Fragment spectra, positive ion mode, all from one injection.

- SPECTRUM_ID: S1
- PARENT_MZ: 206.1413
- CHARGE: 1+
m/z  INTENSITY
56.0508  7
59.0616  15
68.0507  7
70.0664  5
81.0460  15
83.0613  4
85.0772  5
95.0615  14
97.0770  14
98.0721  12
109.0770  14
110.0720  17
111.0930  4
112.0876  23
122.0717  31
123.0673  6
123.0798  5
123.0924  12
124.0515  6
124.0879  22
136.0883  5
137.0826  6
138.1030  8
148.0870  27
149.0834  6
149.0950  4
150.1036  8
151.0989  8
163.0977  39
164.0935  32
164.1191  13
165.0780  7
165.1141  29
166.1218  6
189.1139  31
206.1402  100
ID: Best ion formula, uncertain: C10H16N5+. Retention 84.7 min.

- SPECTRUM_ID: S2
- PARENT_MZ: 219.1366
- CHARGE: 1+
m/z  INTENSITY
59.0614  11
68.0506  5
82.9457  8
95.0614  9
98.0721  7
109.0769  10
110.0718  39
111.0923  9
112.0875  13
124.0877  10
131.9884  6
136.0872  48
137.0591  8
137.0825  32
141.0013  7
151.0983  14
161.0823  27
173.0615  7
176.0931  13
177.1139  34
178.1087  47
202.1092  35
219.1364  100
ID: Ion formula C10H15N6+; adduct and structure open. Retention 84.7 min.

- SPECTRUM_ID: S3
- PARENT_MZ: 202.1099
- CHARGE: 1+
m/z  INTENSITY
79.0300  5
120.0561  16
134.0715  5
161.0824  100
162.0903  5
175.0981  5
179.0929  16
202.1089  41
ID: Ion formula C10H12N5+; adduct and structure open. Retention 84.7 min.

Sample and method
Organism: Streptomyces coelicolor
MS platform: Diones UltiMate 3000
Preparation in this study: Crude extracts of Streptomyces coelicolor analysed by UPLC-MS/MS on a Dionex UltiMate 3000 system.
Project: Streptomyces data August 2019
MassIVE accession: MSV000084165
